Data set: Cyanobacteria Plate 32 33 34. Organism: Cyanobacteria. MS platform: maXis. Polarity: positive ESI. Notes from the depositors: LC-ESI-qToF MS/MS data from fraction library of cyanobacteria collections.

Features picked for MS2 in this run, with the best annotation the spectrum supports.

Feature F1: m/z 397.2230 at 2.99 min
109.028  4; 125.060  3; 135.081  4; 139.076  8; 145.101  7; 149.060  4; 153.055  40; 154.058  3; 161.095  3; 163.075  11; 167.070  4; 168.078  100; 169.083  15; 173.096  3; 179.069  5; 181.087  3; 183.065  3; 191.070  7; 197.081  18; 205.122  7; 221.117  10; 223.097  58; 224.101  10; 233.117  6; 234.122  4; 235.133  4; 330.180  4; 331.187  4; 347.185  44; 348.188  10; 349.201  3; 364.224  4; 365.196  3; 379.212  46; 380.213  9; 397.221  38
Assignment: C21H33O7+; most likely C21H32O7 as [M+H]+. No structure assigned.
Peaks: 397.221 C21H33O7+ (precursor); 379.212 C21H31O6+ (loss of H2O); 347.185 C20H27O5+ (loss of CH6O2); 235.133 C14H19O3+; 233.117 C14H17O3+; 223.097 C12H15O4+; 221.117 C13H17O3+; 205.122 C13H17O2+; 197.081 C10H13O4+; 191.070 C11H11O3+; 179.069 C10H11O3+; 168.078 C9H12O3+•; 163.075 C10H11O2+; 153.055 C8H9O3+; 145.101 C11H13+; 139.076 C8H11O2+

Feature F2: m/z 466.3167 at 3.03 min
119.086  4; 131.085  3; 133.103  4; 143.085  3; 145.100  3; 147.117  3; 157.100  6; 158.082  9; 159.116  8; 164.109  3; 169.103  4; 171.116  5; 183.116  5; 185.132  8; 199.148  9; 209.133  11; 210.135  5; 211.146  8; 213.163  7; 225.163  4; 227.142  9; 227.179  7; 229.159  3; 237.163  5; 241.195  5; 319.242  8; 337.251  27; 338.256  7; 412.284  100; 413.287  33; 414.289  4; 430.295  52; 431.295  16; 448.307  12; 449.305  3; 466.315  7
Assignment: [M+H]+ of glycocholic acid (C26H43NO6); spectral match. CC(CCC(O)=NCC(=O)O)C1CCC2C3C(O)CC4CC(O)CCC4(C)C3CC(O)C12C. Belongs to Steroids and steroid derivatives.
Peaks: 466.315 C26H44NO6+ (precursor); 448.307 C26H42NO5+ (loss of H2O); 430.295 C26H40NO4+ (loss of 2 H2O); 412.284 C26H38NO3+ (loss of 3 H2O); 337.251 C24H33O+; 319.242 C24H31+; 241.195 C18H25+; 229.159 C16H21O+; 227.179 C17H23+; 227.142 C16H19O+; 225.163 C17H21+; 213.163 C16H21+; 209.133 C16H17+; 199.148 C15H19+; 185.132 C14H17+; 183.116 C14H15+; 171.116 C13H15+; 159.116 C12H15+; 158.082 C7H12NO3+; 157.100 C12H13+

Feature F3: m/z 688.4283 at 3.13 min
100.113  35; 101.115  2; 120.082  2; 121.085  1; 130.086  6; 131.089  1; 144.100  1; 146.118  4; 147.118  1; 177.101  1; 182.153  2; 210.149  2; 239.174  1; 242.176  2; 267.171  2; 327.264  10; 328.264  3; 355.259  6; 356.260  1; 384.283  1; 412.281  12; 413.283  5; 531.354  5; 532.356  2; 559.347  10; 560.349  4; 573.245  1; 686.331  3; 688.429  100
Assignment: C36H58N5O8+; most likely C36H57N5O8 as [M+H]+. No structure assigned.
Peaks: 688.429 C36H58N5O8+ (precursor); 559.347 C30H47N4O6+; 412.281 C21H38N3O5+; 355.259 C19H35N2O4+; 328.264 C22H34NO+; 327.264 C18H35N2O3+; 267.171 C14H23N2O3+; 242.176 C13H24NO3+; 210.149 C12H20NO2+; 146.118 C7H16NO2+; 130.086 C6H12NO2+; 120.082 C8H10N+; 100.113 C6H14N+

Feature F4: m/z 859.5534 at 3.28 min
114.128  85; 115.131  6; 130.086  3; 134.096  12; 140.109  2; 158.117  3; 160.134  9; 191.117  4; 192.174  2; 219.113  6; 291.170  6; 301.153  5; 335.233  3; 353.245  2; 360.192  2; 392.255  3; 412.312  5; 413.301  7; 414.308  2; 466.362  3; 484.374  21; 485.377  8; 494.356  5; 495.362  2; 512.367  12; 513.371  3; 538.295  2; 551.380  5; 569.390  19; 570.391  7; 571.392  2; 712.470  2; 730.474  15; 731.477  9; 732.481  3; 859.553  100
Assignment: C45H75N6O10+; most likely C45H74N6O10 as [M+H]+. No structure assigned. Class: Peptidomimetics.
Peaks: 859.553 C45H75N6O10+ (precursor); 484.374 C26H50N3O5+; 412.312 C17H42N5O6+; 291.170 C16H23N2O3+; 219.113 C12H15N2O2+; 134.096 C9H12N+; 114.128 C7H16N+

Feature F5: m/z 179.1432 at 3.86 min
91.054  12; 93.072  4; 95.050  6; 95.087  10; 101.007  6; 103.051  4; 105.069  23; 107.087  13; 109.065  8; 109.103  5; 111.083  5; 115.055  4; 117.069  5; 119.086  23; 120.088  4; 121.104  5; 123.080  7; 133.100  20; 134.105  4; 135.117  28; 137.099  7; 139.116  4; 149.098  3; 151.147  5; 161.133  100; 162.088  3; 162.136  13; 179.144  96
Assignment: The ion is C12H19O+.
Peaks: 179.144 C12H19O+ (precursor); 161.133 C12H17+ (loss of H2O); 151.147 C11H19+ (loss of CO); 135.117 C10H15+ (loss of C2H4O); 133.100 C10H13+ (loss of C2H6O); 123.080 C8H11O+ (loss of C4H8); 119.086 C9H11+ (loss of C3H8O); 117.069 C9H9+ (loss of C3H10O); 109.065 C7H9O+ (loss of C5H10); 105.069 C8H9+ (loss of C4H10O); 95.050 C6H7O+ (loss of C6H12); 91.054 C7H7+ (loss of C5H12O)

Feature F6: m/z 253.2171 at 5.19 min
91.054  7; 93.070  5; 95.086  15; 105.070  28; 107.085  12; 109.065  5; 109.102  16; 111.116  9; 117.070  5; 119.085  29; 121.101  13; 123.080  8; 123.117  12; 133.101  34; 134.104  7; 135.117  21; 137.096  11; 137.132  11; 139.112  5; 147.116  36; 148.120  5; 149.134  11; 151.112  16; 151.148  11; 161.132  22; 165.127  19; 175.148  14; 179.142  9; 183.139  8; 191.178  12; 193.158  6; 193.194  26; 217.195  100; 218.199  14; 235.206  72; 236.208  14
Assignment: The ion is C16H29O2+.
Structure candidates for C16H28O2 [M+H]+, most likely first: 0.17 5-[(Z)-dodec-5-enyl]oxolan-2-one, CCCCCCC=CCCCCC1CCC(=O)O1; 0.04 6-[(Z)-undec-4-enyl]oxan-2-one, CCCCCCC=CCCCC1CCCC(=O)O1; 0.03 12-pentyl-1-oxacyclododec-7-en-2-one, CCCCCC1CCCC=CCCCCC(=O)O1; 0.76 something else
Peaks: 235.206 C16H27O+ (loss of H2O); 217.195 C16H25+ (loss of 2 H2O); 193.194 C14H25+ (loss of C2H4O2); 193.158 C13H21O+ (loss of C3H8O); 191.178 C14H23+ (loss of C2H6O2); 183.139 C11H19O2+ (loss of C5H10); 179.142 C12H19O+ (loss of C4H10O); 175.148 C13H19+ (loss of C3H10O2); 165.127 C11H17O+ (loss of C5H12O); 151.148 C11H19+; 151.112 C10H15O+; 139.112 C9H15O+; 137.132 C10H17+; 137.096 C9H13O+; 135.117 C10H15+; 133.101 C10H13+; 123.117 C9H15+; 123.080 C8H11O+; 121.101 C9H13+; 119.085 C9H11+; 117.070 C9H9+; 111.116 C8H15+; 109.102 C8H13+; 109.065 C7H9O+; 107.085 C8H11+; 105.070 C8H9+; 95.086 C7H11+; 93.070 C7H9+; 91.054 C7H7+

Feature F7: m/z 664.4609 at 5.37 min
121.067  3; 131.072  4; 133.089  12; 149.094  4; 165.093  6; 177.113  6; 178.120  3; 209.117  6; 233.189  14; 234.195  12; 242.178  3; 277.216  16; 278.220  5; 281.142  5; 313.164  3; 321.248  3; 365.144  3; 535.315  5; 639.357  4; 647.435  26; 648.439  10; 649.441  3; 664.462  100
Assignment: The ion is C34H66NO11+. Class: Benzene and substituted derivatives.
Peaks: 664.462 C34H66NO11+ (precursor); 647.435 C34H63O11+ (loss of NH3); 365.144 C15H25O10+; 313.164 C16H25O6+; 281.142 C18H19NO2+•; 277.216 C18H29O2+; 233.189 C16H25O+; 209.117 C12H17O3+; 177.113 C8H17O4+

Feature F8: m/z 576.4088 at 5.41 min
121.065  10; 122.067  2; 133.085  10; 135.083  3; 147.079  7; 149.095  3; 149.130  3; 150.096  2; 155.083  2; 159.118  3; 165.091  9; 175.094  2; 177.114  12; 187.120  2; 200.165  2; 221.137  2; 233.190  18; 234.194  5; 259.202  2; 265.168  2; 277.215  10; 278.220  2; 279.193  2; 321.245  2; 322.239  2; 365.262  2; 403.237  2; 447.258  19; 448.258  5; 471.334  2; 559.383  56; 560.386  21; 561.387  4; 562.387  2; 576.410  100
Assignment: The ion is C30H58NO9+. Class: Benzene and substituted derivatives.
Peaks: 576.410 C30H58NO9+ (precursor); 559.383 C30H55O9+ (loss of NH3); 447.258 C22H39O9+; 277.215 C18H29O2+; 233.190 C16H25O+; 177.114 C11H15NO+•; 165.091 C10H13O2+; 149.095 C10H13O+; 133.085 C6H13O3+; 121.065 C8H9O+

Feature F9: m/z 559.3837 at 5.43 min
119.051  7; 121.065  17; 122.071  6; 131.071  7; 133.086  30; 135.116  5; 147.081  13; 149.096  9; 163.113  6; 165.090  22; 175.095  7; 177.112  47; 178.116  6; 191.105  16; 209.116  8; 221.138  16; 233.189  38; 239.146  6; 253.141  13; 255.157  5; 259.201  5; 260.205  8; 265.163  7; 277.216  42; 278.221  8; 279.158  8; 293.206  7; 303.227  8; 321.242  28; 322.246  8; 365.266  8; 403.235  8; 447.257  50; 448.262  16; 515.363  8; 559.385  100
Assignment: C30H55O9+; most likely C30H54O9 as [M+H]+. No structure assigned.
Structure candidates for C30H54O9 [M+H]+, most likely first: 0.46 Anapoe-X-114, CC(C)(C)CC(C)(C)c1ccc(OCCOCCOCCOCCOCCOCCOCCOCCO)cc1; 0.54 something else
Peaks: 559.385 C30H55O9+ (precursor); 447.257 C22H39O9+; 403.235 C20H35O8+; 321.242 C20H33O3+; 279.158 C16H23O4+; 277.216 C18H29O2+; 265.163 C12H25O6+; 255.157 C14H23O4+; 233.189 C16H25O+; 221.138 C10H21O5+; 209.116 C12H17O3+; 177.112 C8H17O4+; 165.090 C10H13O2+; 149.096 C10H13O+; 147.081 C10H11O+; 135.116 C10H15+; 133.086 C6H13O3+; 121.065 C8H9O+

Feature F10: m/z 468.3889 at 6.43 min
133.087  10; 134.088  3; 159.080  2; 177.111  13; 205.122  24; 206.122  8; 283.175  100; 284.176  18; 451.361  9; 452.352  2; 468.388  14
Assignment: C24H54NO7+; most likely C24H50O7 as [M+NH4]+. No structure assigned.
Structure candidates for C24H50O7 [M+NH4]+, most likely first: 0.45 Hexaethylene glycol monododecyl ether, CCCCCCCCCCCCOCCOCCOCCOCCOCCOCCO; 0.04 CCCCCCCCCCC(C)OCCOCCOCCOCCOCCOCCO (in silico); 0.03 CCCCCCCC(CCCC)OCCOCCOCCOCCOCCOCCO; 0.48 something else
Peaks: 468.388 C24H54NO7+ (precursor); 451.361 C24H51O7+ (loss of NH3); 283.175 C12H27O7+; 205.122 C13H17O2+

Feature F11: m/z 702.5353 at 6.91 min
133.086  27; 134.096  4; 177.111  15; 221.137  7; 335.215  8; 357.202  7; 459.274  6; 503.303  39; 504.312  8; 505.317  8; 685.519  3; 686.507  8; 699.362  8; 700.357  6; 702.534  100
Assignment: The ion is C35H76NO12+.
Peaks: 702.534 C35H76NO12+ (precursor); 686.507 C34H72NO12+ (loss of CH4); 503.303 C22H47O12+; 221.137 C10H21O5+; 177.111 C8H17O4+; 133.086 C6H13O3+

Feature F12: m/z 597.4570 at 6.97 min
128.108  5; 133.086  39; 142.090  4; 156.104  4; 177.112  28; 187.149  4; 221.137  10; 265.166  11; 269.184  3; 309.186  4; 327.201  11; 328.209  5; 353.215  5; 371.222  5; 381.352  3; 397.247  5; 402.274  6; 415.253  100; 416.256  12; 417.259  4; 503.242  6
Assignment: C31H65O10+; most likely C31H64O10 as [M+H]+. No structure assigned. Class: Organooxygen compounds.
Structure candidates for C31H64O10 [M+H]+, most likely first: 0.07 CCCCCCCCCCCC(C)OCCOCCOCCOCCOCCOCCOCCOCCOCCO (in silico); 0.06 CCCCCCCCCCCCCOCCOCCOCCOCCOCCOCCOCCOCCOCCO; 0.04 CCCCCCCC(CCCCC)OCCOCCOCCOCCOCCOCCOCCOCCOCCO; 0.83 something else
Peaks: 415.253 C18H39O10+; 353.215 C16H33O8+; 327.201 C14H31O8+; 265.166 C12H25O6+; 221.137 C10H21O5+; 177.112 C8H17O4+; 133.086 C6H13O3+

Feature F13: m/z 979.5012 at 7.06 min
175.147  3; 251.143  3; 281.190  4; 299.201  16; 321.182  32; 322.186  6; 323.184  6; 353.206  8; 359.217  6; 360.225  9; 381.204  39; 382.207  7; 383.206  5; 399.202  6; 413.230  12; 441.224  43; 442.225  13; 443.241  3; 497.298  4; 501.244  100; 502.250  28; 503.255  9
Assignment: The ion is C52H76NaO16+. Class: Prenol lipids.
Peaks: 497.298 C23H45O11+; 399.202 C20H31O8+; 359.217 C20H32NaO4+; 353.206 C21H30NaO3+; 321.182 C20H26NaO2+; 299.201 C20H27O2+

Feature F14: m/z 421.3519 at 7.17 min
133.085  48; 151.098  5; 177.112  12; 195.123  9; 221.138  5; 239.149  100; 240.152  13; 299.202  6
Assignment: C23H49O6+; most likely C23H48O6 as [M+H]+. No structure assigned. Class: Organooxygen compounds.
Structure candidates for C23H48O6 [M+H]+, most likely first: 0.46 2-[2-[2-[2-(2-tridecoxyethoxy)ethoxy]ethoxy]ethoxy]ethanol, CCCCCCCCCCCCCOCCOCCOCCOCCOCCO; 0.04 CC(C)CC(C)CC(C)CC(C)COCCOCCOCCOCCOCCO; 0.03 CC(C)CC(C)CCCC(C)CCOCCOCCOCCOCCOCCO; 0.47 something else
Peaks: 239.149 C10H23O6+; 195.123 C8H19O5+

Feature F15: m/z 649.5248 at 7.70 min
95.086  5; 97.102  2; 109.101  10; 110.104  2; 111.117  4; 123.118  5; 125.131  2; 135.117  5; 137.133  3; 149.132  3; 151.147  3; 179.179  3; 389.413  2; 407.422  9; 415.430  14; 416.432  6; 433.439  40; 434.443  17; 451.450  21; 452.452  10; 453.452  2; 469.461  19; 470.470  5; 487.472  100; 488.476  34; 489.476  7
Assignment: C36H73O9+; most likely C36H72O9 as [M+H]+. No structure assigned. Class: Fatty Acyls.
Structure candidates for C36H72O9 [M+H]+, most likely first: 0.44 1-(O-glucopyranosyl)-(1,3R,27S,29R)-triacontanetetrol, CC(O)CC(O)CCCCCCCCCCCCCCCCCCCCCCCC(O)CCOC1OC(CO)C(O)C(O)C1O; 0.56 something else
Peaks: 487.472 C30H63O4+; 469.461 C30H61O3+; 451.450 C30H59O2+; 407.422 C28H55O+; 135.117 C10H15+; 109.101 C8H13+; 95.086 C7H11+

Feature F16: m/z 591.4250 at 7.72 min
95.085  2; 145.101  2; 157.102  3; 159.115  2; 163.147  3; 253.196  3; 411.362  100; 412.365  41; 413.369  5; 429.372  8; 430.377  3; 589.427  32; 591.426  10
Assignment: C35H59O7+; most likely C35H58O7 as [M+H]+. No structure assigned.
Structure candidates for C35H58O7 [M+H]+, most likely first: 0.47 CCC(CCC(C)C1CCC2C3C(=O)C=C4CC(OC5OC(CO)C(O)C(O)C5O)CCC4(C)C3CCC12C)C(C)C; 0.53 something else
Peaks: 591.426 C35H59O7+ (precursor); 429.372 C29H49O2+; 411.362 C29H47O+

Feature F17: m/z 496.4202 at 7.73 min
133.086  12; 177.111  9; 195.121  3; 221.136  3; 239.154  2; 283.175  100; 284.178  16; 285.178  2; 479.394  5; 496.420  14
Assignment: C26H58NO7+; most likely C26H54O7 as [M+NH4]+. No structure assigned.
Structure candidates for C26H54O7 [M+NH4]+, most likely first: 0.28 3,6,9,12,15,18-Hexaoxadotriacontan-1-ol, CCCCCCCCCCCCCCOCCOCCOCCOCCOCCOCCO; 0.05 CCCCCCCCCCCCC(C)OCCOCCOCCOCCOCCOCCO (in silico); 0.67 something else
Peaks: 496.420 C26H58NO7+ (precursor); 479.394 C26H55O7+ (loss of NH3); 283.175 C12H27O7+

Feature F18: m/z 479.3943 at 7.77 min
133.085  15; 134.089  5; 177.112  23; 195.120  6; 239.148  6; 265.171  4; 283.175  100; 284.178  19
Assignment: C26H55O7+; most likely C26H54O7 as [M+H]+. No structure assigned.
Structure candidates for C26H54O7 [M+H]+, most likely first: 0.12 CCCCCCCCCCCCC(C)OCCOCCOCCOCCOCCOCCO (in silico); 0.12 3,6,9,12,15,18-Hexaoxadotriacontan-1-ol, CCCCCCCCCCCCCCOCCOCCOCCOCCOCCOCCO; 0.76 something else
Peaks: 283.175 C12H27O7+; 239.148 C10H23O6+
